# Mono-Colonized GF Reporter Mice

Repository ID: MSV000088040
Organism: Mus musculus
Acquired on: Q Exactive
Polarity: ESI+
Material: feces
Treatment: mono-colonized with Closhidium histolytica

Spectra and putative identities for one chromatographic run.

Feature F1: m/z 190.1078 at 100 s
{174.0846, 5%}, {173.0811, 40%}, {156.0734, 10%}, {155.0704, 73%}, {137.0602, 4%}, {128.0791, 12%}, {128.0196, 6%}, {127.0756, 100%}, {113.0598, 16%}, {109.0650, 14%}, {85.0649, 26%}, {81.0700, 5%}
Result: Composition C8H16NO4+; not identified further.
Assigned peaks: m/z 81.0700 C6H9+ | m/z 85.0649 C5H9O+ | m/z 109.0650 C7H9O+ | m/z 113.0598 C6H9O2+ | m/z 127.0756 C7H11O2+ | m/z 137.0602 C8H9O2+ | m/z 155.0704 C8H11O3+ | m/z 173.0811 C8H13O4+

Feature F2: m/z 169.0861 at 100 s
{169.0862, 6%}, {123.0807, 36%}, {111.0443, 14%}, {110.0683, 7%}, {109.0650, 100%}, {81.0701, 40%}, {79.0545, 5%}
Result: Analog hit: 4-hydroxy-3-methylbenzoic acid | Cc1cc(C(=O)O)ccc1O | [M+H]+ | delta +16.0313 | +CH4. Ion C9H13O3+, neutral C9H12O3. The formula is firmer than the structure.
Assigned peaks: m/z 79.0545 C6H7+ | m/z 81.0701 C6H9+ | m/z 109.0650 C7H9O+ | m/z 111.0443 C6H7O2+ | m/z 169.0862 precursor

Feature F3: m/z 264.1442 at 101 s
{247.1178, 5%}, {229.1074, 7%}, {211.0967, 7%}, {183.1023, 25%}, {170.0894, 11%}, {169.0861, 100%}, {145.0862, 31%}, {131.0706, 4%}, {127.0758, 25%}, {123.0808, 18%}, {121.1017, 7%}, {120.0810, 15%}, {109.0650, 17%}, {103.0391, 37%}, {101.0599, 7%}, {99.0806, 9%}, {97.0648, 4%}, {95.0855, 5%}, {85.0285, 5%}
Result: Composition C11H22NO6+; not identified further.
Assigned peaks: m/z 85.0285 C4H5O2+ | m/z 95.0855 C7H11+ | m/z 97.0648 C6H9O+ | m/z 99.0806 C6H11O+ | m/z 101.0599 C5H9O2+ | m/z 103.0391 C4H7O3+ | m/z 109.0650 C7H9O+ | m/z 127.0758 C7H11O2+ | m/z 131.0706 C6H11O3+ | m/z 145.0862 C7H13O3+ | m/z 169.0861 C9H13O3+ | m/z 183.1023 C10H15O3+ | m/z 211.0967 C11H15O4+ | m/z 229.1074 C11H17O5+ | m/z 247.1178 C11H19O6+

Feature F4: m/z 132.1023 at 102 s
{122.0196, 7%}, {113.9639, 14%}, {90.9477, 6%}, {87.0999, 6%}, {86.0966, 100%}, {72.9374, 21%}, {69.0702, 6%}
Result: C6H14NO2+; most likely C6H13NO2 as [M+H]+. No structure assigned.
Assigned peaks: m/z 69.0702 C5H9+ | m/z 86.0966 C5H12N+
Chance of each structure for C6H13NO2 [M+H]+: Leucine, CC(C)CC(N)C(=O)O: 0.29 | Isoleucine, CCC(C)C(N)C(=O)O: 0.12 | Norleucine, CCCCC(N)C(=O)O: 0.05 | something else: 0.54

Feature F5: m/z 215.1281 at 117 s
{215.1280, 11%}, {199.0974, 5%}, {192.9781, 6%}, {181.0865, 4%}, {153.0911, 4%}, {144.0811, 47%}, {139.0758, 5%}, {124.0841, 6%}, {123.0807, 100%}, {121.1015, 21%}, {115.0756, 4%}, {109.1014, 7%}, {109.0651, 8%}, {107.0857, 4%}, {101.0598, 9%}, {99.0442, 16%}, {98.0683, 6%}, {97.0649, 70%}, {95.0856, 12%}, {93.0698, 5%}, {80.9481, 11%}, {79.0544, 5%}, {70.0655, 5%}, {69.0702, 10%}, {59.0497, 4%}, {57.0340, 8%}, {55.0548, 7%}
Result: C11H19O4+; most likely C11H18O4 as [M+H]+. No structure assigned.
Assigned peaks: m/z 55.0548 C4H7+ | m/z 57.0340 C3H5O+ | m/z 59.0497 C3H7O+ | m/z 69.0702 C5H9+ | m/z 79.0544 C6H7+ | m/z 93.0698 C7H9+ | m/z 95.0856 C7H11+ | m/z 97.0649 C6H9O+ | m/z 99.0442 C5H7O2+ | m/z 101.0598 C5H9O2+ | m/z 107.0857 C8H11+ | m/z 109.0651 C7H9O+ | m/z 109.1014 C8H13+ | m/z 115.0756 C6H11O2+ | m/z 139.0758 C8H11O2+ | m/z 153.0911 C9H13O2+ | m/z 181.0865 C10H13O3+ | m/z 199.0974 C10H15O4+ | m/z 215.1280 precursor

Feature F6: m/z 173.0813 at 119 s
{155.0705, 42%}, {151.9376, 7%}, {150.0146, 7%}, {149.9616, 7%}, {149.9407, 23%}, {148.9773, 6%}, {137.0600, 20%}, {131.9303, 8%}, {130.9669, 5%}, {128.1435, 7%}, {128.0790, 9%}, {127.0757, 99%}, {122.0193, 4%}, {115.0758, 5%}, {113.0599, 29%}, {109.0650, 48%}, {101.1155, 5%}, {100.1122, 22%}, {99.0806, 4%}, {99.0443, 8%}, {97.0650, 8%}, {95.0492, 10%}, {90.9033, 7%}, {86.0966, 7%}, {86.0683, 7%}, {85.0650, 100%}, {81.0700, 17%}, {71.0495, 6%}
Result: C8H13O4+; most likely C8H12O4 as [M+H]+. No structure assigned.
Assigned peaks: m/z 71.0495 C4H7O+ | m/z 81.0700 C6H9+ | m/z 85.0650 C5H9O+ | m/z 95.0492 C6H7O+ | m/z 97.0650 C6H9O+ | m/z 99.0443 C5H7O2+ | m/z 99.0806 C6H11O+ | m/z 109.0650 C7H9O+ | m/z 113.0599 C6H9O2+ | m/z 115.0758 C6H11O2+ | m/z 127.0757 C7H11O2+ | m/z 137.0600 C8H9O2+ | m/z 155.0705 C8H11O3+

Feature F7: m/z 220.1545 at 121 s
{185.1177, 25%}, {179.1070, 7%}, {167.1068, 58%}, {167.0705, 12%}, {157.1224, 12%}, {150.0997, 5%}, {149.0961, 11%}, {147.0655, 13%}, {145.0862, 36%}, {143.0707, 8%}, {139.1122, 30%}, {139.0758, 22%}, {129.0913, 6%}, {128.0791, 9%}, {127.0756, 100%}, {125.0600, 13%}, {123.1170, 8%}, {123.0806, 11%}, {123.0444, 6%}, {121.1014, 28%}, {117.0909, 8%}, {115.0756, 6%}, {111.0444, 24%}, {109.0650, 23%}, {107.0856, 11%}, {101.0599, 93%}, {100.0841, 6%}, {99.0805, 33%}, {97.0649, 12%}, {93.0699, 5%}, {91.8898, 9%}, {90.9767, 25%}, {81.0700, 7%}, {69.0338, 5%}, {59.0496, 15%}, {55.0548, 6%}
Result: C10H22NO4+; most likely C10H18O4 as [M+NH4]+. No structure assigned.
Assigned peaks: m/z 55.0548 C4H7+ | m/z 59.0496 C3H7O+ | m/z 69.0338 C4H5O+ | m/z 81.0700 C6H9+ | m/z 93.0699 C7H9+ | m/z 97.0649 C6H9O+ | m/z 99.0805 C6H11O+ | m/z 101.0599 C5H9O2+ | m/z 107.0856 C8H11+ | m/z 109.0650 C7H9O+ | m/z 111.0444 C6H7O2+ | m/z 115.0756 C6H11O2+ | m/z 117.0909 C6H13O2+ | m/z 123.1170 C9H15+ | m/z 125.0600 C7H9O2+ | m/z 127.0756 C7H11O2+ | m/z 129.0913 C7H13O2+ | m/z 139.0758 C8H11O2+ | m/z 139.1122 C9H15O+ | m/z 143.0707 C7H11O3+ | m/z 145.0862 C7H13O3+ | m/z 147.0655 C6H11O4+ | m/z 149.0961 C10H13O+ | m/z 157.1224 C9H17O2+ | m/z 167.1068 C10H15O2+ | m/z 185.1177 C10H17O3+

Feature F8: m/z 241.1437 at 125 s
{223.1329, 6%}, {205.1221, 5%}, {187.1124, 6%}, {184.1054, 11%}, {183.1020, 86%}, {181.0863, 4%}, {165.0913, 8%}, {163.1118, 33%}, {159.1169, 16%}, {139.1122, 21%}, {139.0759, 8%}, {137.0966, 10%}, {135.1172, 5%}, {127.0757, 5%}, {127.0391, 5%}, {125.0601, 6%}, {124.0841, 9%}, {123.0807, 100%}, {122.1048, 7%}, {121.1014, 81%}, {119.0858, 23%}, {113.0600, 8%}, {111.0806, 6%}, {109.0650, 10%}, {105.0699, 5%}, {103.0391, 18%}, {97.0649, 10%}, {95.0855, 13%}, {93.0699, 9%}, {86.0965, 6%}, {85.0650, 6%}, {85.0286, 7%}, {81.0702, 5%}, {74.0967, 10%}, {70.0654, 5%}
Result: Composition C13H21O4+; not identified further.
Assigned peaks: m/z 81.0702 C6H9+ | m/z 85.0286 C4H5O2+ | m/z 85.0650 C5H9O+ | m/z 93.0699 C7H9+ | m/z 95.0855 C7H11+ | m/z 97.0649 C6H9O+ | m/z 103.0391 C4H7O3+ | m/z 105.0699 C8H9+ | m/z 109.0650 C7H9O+ | m/z 111.0806 C7H11O+ | m/z 113.0600 C6H9O2+ | m/z 119.0858 C9H11+ | m/z 125.0601 C7H9O2+ | m/z 127.0391 C6H7O3+ | m/z 127.0757 C7H11O2+ | m/z 135.1172 C10H15+ | m/z 137.0966 C9H13O+ | m/z 139.0759 C8H11O2+ | m/z 139.1122 C9H15O+ | m/z 159.1169 C12H15+ | m/z 163.1118 C11H15O+ | m/z 165.0913 C10H13O2+ | m/z 181.0863 C10H13O3+ | m/z 183.1020 C10H15O3+ | m/z 187.1124 C13H15O+ | m/z 205.1221 C13H17O2+ | m/z 223.1329 C13H19O3+

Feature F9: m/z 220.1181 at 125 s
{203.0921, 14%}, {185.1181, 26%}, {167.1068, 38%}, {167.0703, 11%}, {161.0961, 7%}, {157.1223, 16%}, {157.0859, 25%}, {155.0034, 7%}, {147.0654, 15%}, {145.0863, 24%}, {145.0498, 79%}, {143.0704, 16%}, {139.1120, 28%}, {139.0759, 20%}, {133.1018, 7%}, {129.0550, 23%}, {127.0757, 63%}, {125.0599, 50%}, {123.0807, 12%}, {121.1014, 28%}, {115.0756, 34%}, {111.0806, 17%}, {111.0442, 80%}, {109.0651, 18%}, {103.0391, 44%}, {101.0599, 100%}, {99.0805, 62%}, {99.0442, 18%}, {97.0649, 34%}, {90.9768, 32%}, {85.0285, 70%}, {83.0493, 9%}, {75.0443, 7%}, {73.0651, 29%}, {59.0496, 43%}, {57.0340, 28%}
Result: C9H18NO5+; most likely C9H14O5 as [M+NH4]+. No structure assigned.
Assigned peaks: m/z 57.0340 C3H5O+ | m/z 59.0496 C3H7O+ | m/z 73.0651 C4H9O+ | m/z 75.0443 C3H7O2+ | m/z 83.0493 C5H7O+ | m/z 85.0285 C4H5O2+ | m/z 97.0649 C6H9O+ | m/z 99.0442 C5H7O2+ | m/z 99.0805 C6H11O+ | m/z 101.0599 C5H9O2+ | m/z 103.0391 C4H7O3+ | m/z 109.0651 C7H9O+ | m/z 111.0442 C6H7O2+ | m/z 111.0806 C7H11O+ | m/z 115.0756 C6H11O2+ | m/z 125.0599 C7H9O2+ | m/z 127.0757 C7H11O2+ | m/z 129.0550 C6H9O3+ | m/z 139.0759 C8H11O2+ | m/z 143.0704 C7H11O3+ | m/z 145.0498 C6H9O4+ | m/z 145.0863 C7H13O3+ | m/z 147.0654 C6H11O4+ | m/z 157.0859 C8H13O3+ | m/z 167.0703 C9H11O3+ | m/z 203.0921 C9H15O5+

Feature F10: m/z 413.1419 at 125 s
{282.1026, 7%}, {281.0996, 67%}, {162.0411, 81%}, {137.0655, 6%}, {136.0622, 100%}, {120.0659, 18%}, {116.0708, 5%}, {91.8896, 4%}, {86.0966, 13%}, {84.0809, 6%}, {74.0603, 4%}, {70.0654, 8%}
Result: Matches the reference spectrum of N6-Threonylcarbamoyladenosine. Formula C15H20N6O8, ion [M+H]+, structure CC(O)C(NC(=O)Nc1ncnc2c1ncn2C1OC(CO)C(O)C1O)C(=O)O. Isomers are not excluded.
Assigned peaks: m/z 74.0603 C3H8NO+ | m/z 120.0659 C4H10NO3+ from *NC(C(=O)O)C(C)O | m/z 136.0622 C5H6N5+ protonated adenine | m/z 162.0411 C6H4N5O+ | m/z 281.0996 C10H13N6O4+ from *n1cnc2c(NC(=O)NC(C(=O)O)C(C)O)ncnc21

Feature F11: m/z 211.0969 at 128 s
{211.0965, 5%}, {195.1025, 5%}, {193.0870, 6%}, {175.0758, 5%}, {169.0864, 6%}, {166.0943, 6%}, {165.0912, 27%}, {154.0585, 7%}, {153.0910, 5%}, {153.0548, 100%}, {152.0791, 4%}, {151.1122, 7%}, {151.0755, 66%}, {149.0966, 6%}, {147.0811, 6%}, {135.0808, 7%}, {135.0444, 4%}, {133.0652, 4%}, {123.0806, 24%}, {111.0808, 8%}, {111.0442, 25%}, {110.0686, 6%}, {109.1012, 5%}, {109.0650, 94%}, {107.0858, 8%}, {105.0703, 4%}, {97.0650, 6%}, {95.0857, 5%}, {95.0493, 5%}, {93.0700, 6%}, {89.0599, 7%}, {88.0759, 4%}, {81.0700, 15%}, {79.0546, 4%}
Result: Composition C11H15O4+; not identified further.
Assigned peaks: m/z 79.0546 C6H7+ | m/z 81.0700 C6H9+ | m/z 89.0599 C4H9O2+ | m/z 93.0700 C7H9+ | m/z 95.0493 C6H7O+ | m/z 95.0857 C7H11+ | m/z 97.0650 C6H9O+ | m/z 105.0703 C8H9+ | m/z 107.0858 C8H11+ | m/z 109.0650 C7H9O+ | m/z 109.1012 C8H13+ | m/z 111.0442 C6H7O2+ | m/z 111.0808 C7H11O+ | m/z 133.0652 C9H9O+ | m/z 135.0444 C8H7O2+ | m/z 135.0808 C9H11O+ | m/z 147.0811 C10H11O+ | m/z 149.0966 C10H13O+ | m/z 151.0755 C9H11O2+ | m/z 153.0548 C8H9O3+ | m/z 153.0910 C9H13O2+ | m/z 165.0912 C10H13O2+ | m/z 169.0864 C9H13O3+ | m/z 175.0758 C11H11O2+ | m/z 193.0870 C11H13O3+ | m/z 211.0965 precursor

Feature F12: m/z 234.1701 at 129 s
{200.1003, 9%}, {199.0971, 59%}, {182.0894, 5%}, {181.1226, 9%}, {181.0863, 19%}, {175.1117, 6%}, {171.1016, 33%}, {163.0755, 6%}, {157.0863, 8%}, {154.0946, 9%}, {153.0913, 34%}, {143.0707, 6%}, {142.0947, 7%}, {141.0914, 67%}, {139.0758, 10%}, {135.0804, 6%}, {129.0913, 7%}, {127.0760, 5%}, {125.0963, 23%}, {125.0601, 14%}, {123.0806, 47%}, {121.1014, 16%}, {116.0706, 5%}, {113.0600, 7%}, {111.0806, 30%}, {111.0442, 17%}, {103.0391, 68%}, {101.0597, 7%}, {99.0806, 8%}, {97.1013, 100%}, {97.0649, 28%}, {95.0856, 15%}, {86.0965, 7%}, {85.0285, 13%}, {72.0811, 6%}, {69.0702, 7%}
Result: C11H24NO4+; most likely C11H20O4 as [M+NH4]+. No structure assigned.
Assigned peaks: m/z 69.0702 C5H9+ | m/z 85.0285 C4H5O2+ | m/z 95.0856 C7H11+ | m/z 97.0649 C6H9O+ | m/z 97.1013 C7H13+ | m/z 99.0806 C6H11O+ | m/z 101.0597 C5H9O2+ | m/z 103.0391 C4H7O3+ | m/z 111.0442 C6H7O2+ | m/z 111.0806 C7H11O+ | m/z 113.0600 C6H9O2+ | m/z 125.0601 C7H9O2+ | m/z 125.0963 C8H13O+ | m/z 127.0760 C7H11O2+ | m/z 129.0913 C7H13O2+ | m/z 135.0804 C9H11O+ | m/z 139.0758 C8H11O2+ | m/z 141.0914 C8H13O2+ | m/z 153.0913 C9H13O2+ | m/z 157.0863 C8H13O3+ | m/z 171.1016 C9H15O3+ | m/z 181.1226 C11H17O2+

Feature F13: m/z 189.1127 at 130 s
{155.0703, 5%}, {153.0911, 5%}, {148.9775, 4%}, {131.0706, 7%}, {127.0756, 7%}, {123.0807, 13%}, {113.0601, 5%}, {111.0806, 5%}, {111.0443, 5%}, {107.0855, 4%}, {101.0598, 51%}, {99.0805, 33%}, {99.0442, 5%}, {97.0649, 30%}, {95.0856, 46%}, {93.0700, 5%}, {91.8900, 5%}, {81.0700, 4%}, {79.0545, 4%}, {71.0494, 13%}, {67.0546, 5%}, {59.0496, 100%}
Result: Composition C9H17O4+; not identified further.
Assigned peaks: m/z 59.0496 C3H7O+ | m/z 67.0546 C5H7+ | m/z 71.0494 C4H7O+ | m/z 79.0545 C6H7+ | m/z 81.0700 C6H9+ | m/z 93.0700 C7H9+ | m/z 95.0856 C7H11+ | m/z 97.0649 C6H9O+ | m/z 99.0442 C5H7O2+ | m/z 99.0805 C6H11O+ | m/z 101.0598 C5H9O2+ | m/z 107.0855 C8H11+ | m/z 111.0443 C6H7O2+ | m/z 111.0806 C7H11O+ | m/z 113.0601 C6H9O2+ | m/z 127.0756 C7H11O2+ | m/z 131.0706 C6H11O3+ | m/z 153.0911 C9H13O2+ | m/z 155.0703 C8H11O3+
Chance of each structure for C9H16O4 [M+H]+: 1-hydroperoxy-4,4-dimethyl-2,3-dioxabicyclo[3.3.1]nonane, CC1(C)OOC2(OO)CCCC1C2: 0.10 | something else: 0.90

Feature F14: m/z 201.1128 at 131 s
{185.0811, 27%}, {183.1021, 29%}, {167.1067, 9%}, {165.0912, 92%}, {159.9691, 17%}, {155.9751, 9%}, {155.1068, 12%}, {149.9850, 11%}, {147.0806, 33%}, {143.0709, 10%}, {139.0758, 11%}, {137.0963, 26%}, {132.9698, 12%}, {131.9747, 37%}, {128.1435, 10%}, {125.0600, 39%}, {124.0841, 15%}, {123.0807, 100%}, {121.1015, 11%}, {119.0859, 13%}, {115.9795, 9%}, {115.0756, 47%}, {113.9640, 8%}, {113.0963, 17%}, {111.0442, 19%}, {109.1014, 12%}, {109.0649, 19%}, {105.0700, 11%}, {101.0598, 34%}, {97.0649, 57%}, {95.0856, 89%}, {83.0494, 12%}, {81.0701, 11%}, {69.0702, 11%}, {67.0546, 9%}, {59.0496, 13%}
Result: Composition C10H17O4+; not identified further.
Assigned peaks: m/z 59.0496 C3H7O+ | m/z 67.0546 C5H7+ | m/z 69.0702 C5H9+ | m/z 81.0701 C6H9+ | m/z 83.0494 C5H7O+ | m/z 95.0856 C7H11+ | m/z 97.0649 C6H9O+ | m/z 101.0598 C5H9O2+ | m/z 105.0700 C8H9+ | m/z 109.0649 C7H9O+ | m/z 109.1014 C8H13+ | m/z 111.0442 C6H7O2+ | m/z 113.0963 C7H13O+ | m/z 115.0756 C6H11O2+ | m/z 119.0859 C9H11+ | m/z 125.0600 C7H9O2+ | m/z 137.0963 C9H13O+ | m/z 139.0758 C8H11O2+ | m/z 143.0709 C7H11O3+ | m/z 147.0806 C10H11O+ | m/z 155.1068 C9H15O2+ | m/z 165.0912 C10H13O2+ | m/z 183.1021 C10H15O3+ | m/z 185.0811 C9H13O4+

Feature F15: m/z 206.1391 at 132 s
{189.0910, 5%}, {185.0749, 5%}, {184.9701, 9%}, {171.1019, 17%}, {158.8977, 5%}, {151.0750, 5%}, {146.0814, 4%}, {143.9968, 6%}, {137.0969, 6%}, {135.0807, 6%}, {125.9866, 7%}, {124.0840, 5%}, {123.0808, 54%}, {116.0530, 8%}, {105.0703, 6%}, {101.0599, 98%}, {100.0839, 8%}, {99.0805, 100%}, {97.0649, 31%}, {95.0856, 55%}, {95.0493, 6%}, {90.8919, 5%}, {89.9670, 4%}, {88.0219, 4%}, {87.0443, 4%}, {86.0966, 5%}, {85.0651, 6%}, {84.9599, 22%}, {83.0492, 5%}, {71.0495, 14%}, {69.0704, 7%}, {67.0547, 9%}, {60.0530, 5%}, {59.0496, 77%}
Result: C9H20NO4+; most likely C9H16O4 as [M+NH4]+. No structure assigned.
Assigned peaks: m/z 59.0496 C3H7O+ | m/z 67.0547 C5H7+ | m/z 69.0704 C5H9+ | m/z 71.0495 C4H7O+ | m/z 83.0492 C5H7O+ | m/z 85.0651 C5H9O+ | m/z 87.0443 C4H7O2+ | m/z 95.0493 C6H7O+ | m/z 95.0856 C7H11+ | m/z 97.0649 C6H9O+ | m/z 99.0805 C6H11O+ | m/z 101.0599 C5H9O2+ | m/z 105.0703 C8H9+ | m/z 135.0807 C9H11O+ | m/z 171.1019 C9H15O3+

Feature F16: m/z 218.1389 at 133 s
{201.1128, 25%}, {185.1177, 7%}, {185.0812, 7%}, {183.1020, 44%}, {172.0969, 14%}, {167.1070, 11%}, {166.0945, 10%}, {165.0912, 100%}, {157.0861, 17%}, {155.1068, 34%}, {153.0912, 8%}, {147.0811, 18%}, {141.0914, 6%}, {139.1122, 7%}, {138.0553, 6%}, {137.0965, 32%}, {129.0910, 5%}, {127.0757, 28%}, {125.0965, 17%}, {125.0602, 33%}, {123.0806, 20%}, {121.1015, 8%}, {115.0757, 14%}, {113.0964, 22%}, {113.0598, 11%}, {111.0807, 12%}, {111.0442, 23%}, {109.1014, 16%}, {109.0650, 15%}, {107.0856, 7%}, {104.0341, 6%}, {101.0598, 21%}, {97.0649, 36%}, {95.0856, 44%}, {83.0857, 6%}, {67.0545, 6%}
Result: Composition C10H20NO4+; not identified further.
Assigned peaks: m/z 67.0545 C5H7+ | m/z 83.0857 C6H11+ | m/z 95.0856 C7H11+ | m/z 97.0649 C6H9O+ | m/z 101.0598 C5H9O2+ | m/z 107.0856 C8H11+ | m/z 109.0650 C7H9O+ | m/z 109.1014 C8H13+ | m/z 111.0442 C6H7O2+ | m/z 111.0807 C7H11O+ | m/z 113.0598 C6H9O2+ | m/z 113.0964 C7H13O+ | m/z 115.0757 C6H11O2+ | m/z 125.0602 C7H9O2+ | m/z 125.0965 C8H13O+ | m/z 127.0757 C7H11O2+ | m/z 129.0910 C7H13O2+ | m/z 137.0965 C9H13O+ | m/z 139.1122 C9H15O+ | m/z 141.0914 C8H13O2+ | m/z 147.0811 C10H11O+ | m/z 153.0912 C9H13O2+ | m/z 155.1068 C9H15O2+ | m/z 157.0861 C8H13O3+ | m/z 165.0912 C10H13O2+ | m/z 172.0969 C8H14NO3+ | m/z 183.1020 C10H15O3+ | m/z 201.1128 C10H17O4+

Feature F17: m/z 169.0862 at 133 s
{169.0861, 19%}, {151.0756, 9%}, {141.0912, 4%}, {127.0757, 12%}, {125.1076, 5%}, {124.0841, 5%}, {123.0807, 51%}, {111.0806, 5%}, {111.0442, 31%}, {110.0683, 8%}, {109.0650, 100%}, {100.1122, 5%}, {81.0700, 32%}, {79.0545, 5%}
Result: Composition C9H13O3+; not identified further.
Assigned peaks: m/z 79.0545 C6H7+ | m/z 81.0700 C6H9+ | m/z 109.0650 C7H9O+ | m/z 111.0442 C6H7O2+ | m/z 111.0806 C7H11O+ | m/z 127.0757 C7H11O2+ | m/z 141.0912 C8H13O2+ | m/z 151.0756 C9H11O2+ | m/z 169.0861 precursor

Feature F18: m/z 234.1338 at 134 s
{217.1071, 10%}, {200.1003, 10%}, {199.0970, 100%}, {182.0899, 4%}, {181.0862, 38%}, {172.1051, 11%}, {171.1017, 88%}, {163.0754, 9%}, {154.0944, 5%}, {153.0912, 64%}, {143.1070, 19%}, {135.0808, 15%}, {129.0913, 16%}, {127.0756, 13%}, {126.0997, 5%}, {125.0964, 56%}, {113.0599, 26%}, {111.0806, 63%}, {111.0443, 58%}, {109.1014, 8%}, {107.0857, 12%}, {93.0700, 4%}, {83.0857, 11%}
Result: Composition C10H20NO5+; not identified further.
Assigned peaks: m/z 83.0857 C6H11+ | m/z 93.0700 C7H9+ | m/z 107.0857 C8H11+ | m/z 109.1014 C8H13+ | m/z 111.0443 C6H7O2+ | m/z 111.0806 C7H11O+ | m/z 113.0599 C6H9O2+ | m/z 125.0964 C8H13O+ | m/z 127.0756 C7H11O2+ | m/z 129.0913 C7H13O2+ | m/z 135.0808 C9H11O+ | m/z 143.1070 C8H15O2+ | m/z 153.0912 C9H13O2+ | m/z 163.0754 C10H11O2+ | m/z 171.1017 C9H15O3+ | m/z 181.0862 C10H13O3+ | m/z 199.0970 C10H15O4+ | m/z 217.1071 C10H17O5+
